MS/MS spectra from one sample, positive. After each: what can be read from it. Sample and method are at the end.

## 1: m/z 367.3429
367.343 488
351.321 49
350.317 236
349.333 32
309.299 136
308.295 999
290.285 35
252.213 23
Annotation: Ion C21H43N4O+, likely [M+H]+ of C21H42N4O; structure open. Confidence 0.98. Elutes at 5.6 min.
Structure candidates for C21H42N4O [M+H]+, most likely first: N-[2-(diaminomethylideneamino)ethyl]octadec-9-enamide, CCCCCCCCC=CCCCCCCCC(=O)NCCN=C(N)N: 0.17; CCCCCCC=CCCCCCCCCNC(=O)CCCN=C(N)N (in silico): 0.03; none of these: 0.80
Peaks: 308.295 = C20H38NO+ (CH5N3 lost); 350.317 = C21H40N3O+ (NH3 lost); 367.343 = C21H43N4O+ (precursor)

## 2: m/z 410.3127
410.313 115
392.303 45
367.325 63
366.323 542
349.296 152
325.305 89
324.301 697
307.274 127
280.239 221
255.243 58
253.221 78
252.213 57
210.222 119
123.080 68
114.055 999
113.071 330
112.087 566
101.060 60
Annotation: Level 4: C21H39N5O3 | [M+H]+. Elutes at 6.2 min.
Peaks: 101.060 = C5H9O2+; 112.087 = C5H10N3+; 113.071 = C5H9N2O+; 114.055 = C5H8NO2+; 123.080 = C8H11O+; 210.222 = C14H28N+; 255.243 = C15H31N2O+ (C6H9N3O2 lost); 280.239 = C16H30N3O+ (C5H10N2O2 lost); 307.274 = C19H35N2O+ (C2H5N3O2 lost); 324.301 = C19H38N3O+ (C2H2N2O2 lost); 349.296 = C20H37N4O+ (CH3NO2 lost); 366.323 = C20H40N5O+ (CO2 lost); 392.303 = C21H38N5O2+ (H2O lost); 410.313 = C21H40N5O3+ (precursor)

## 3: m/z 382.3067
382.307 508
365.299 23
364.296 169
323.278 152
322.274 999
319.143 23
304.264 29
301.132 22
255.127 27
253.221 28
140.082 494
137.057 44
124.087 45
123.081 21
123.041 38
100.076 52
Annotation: Ion formula C21H40N3O3+; adduct and structure open. Confidence 0.99. Elutes at 6.5 min.
Peaks: 100.076 = C5H10NO+; 124.087 = C6H10N3+; 140.082 = C6H10N3O+; 322.274 = C20H36NO2+ (CH4N2O lost); 364.296 = C21H38N3O2+ (H2O lost); 382.307 = C21H40N3O3+ (precursor)

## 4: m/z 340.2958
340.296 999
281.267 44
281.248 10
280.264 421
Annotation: Ion C19H38N3O2+, likely [M+H]+ of C19H37N3O2; structure open. Confidence 0.96. Elutes at 6.6 min.
Structure candidates for C19H37N3O2 [M+H]+, most likely first: CCCCCCCCCCCCCCC(=CC(=O)O)CN=C(N)N (in silico): 0.08; 18-(diaminomethylideneamino)octadec-9-enoic acid, NC(N)=NCCCCCCCCC=CCCCCCCCC(=O)O: 0.06; none of these: 0.86
Peaks: 280.264 = C18H34NO+ (CH4N2O lost); 340.296 = C19H38N3O2+ (precursor)

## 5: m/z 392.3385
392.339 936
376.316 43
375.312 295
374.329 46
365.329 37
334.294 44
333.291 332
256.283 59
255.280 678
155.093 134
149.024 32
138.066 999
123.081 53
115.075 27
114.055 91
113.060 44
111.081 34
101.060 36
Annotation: Ion formula C22H42N5O+; adduct and structure open. Confidence 0.94. Elutes at 7.1 min.
Peaks: 123.081 = C8H11O+; 138.066 = C6H8N3O+; 155.093 = C6H11N4O+; 255.280 = C16H35N2+ (C6H7N3O lost); 333.291 = C21H37N2O+ (CH5N3 lost); 374.329 = C22H40N5+ (H2O lost); 375.312 = C22H39N4O+ (NH3 lost); 392.339 = C22H42N5O+ (precursor)

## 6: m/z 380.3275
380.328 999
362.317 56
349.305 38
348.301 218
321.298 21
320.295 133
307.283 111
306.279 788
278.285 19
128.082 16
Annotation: Ion C22H42N3O2+, likely [M+H]+ of C22H41N3O2; structure open. Confidence 0.76. Elutes at 7.2 min.
Peaks: 306.279 = C20H36NO+ (C2H6N2O lost); 320.295 = C21H38NO+ (CH4N2O lost); 348.301 = C21H38N3O+ (CH4O lost); 362.317 = C22H40N3O+ (H2O lost); 380.328 = C22H42N3O2+ (precursor)

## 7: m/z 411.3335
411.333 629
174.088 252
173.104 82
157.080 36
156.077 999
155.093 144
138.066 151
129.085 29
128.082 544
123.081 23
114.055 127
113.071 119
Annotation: Ion formula probably C22H43N4O3+. Confidence 0.53. Elutes at 7.3 min.
Peaks: 113.071 = C5H9N2O+; 114.055 = C5H8NO2+; 128.082 = C5H10N3O+; 138.066 = C6H8N3O+; 155.093 = C6H11N4O+; 156.077 = C6H10N3O2+; 173.104 = C6H13N4O2+; 174.088 = C6H12N3O3+; 411.333 = C22H43N4O3+ (precursor)

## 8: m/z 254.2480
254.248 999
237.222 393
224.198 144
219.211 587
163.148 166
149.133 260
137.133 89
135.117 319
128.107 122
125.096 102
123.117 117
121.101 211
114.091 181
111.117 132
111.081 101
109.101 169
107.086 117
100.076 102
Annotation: Ion formula C16H32NO+; adduct and structure open. Confidence 1.00. Elutes at 7.8 min.
Peaks: 100.076 = C5H10NO+ (C11H22 lost); 107.086 = C8H11+ (C8H21NO lost); 109.101 = C8H13+ (C8H19NO lost); 111.081 = C7H11O+ (C9H21N lost); 111.117 = C8H15+ (C8H17NO lost); 114.091 = C6H12NO+ (C10H20 lost); 121.101 = C9H13+ (C7H19NO lost); 123.117 = C9H15+ (C7H17NO lost); 125.096 = C8H13O+ (C8H19N lost); 128.107 = C7H14NO+ (C9H18 lost); 135.117 = C10H15+ (C6H17NO lost); 137.133 = C10H17+ (C6H15NO lost); 219.211 = C16H27+ (H2O + NH3 lost); 237.222 = C16H29O+ (NH3 lost); 254.248 = C16H32NO+ (precursor)

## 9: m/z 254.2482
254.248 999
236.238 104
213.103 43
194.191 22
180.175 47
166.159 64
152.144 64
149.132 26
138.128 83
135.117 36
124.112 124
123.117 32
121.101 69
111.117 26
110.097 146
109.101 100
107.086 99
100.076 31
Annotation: Ion formula C16H32NO+; adduct and structure open. Confidence 0.99. Elutes at 8.4 min.
Peaks: 100.076 = C5H10NO+ (C11H22 lost); 107.086 = C8H11+ (C8H21NO lost); 109.101 = C8H13+ (C8H19NO lost); 110.097 = C7H12N+ (C9H20O lost); 111.117 = C8H15+ (C8H17NO lost); 121.101 = C9H13+ (C7H19NO lost); 123.117 = C9H15+ (C7H17NO lost); 124.112 = C8H14N+ (C8H18O lost); 135.117 = C10H15+ (C6H17NO lost); 138.128 = C9H16N+ (C7H16O lost); 152.144 = C10H18N+ (C6H14O lost); 166.159 = C11H20N+ (C5H12O lost); 180.175 = C12H22N+ (C4H10O lost); 194.191 = C13H24N+ (C3H8O lost); 236.238 = C16H30N+ (H2O lost); 254.248 = C16H32NO+ (precursor)

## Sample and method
Organism or sample type: Pseudomonas sp. GV077
Mass spectrometer: Q Exactive
Sample metadata: medium: R2A; strain: Pseudomonas sp. GV077; extract: methanol-water (1:1); material: culture supernatant; method: C18 reverse phase, positive mode, Q Exactive
Dataset: Populus trees 153 microbial isolates
Tags: Populus tree, Plant-microbiome
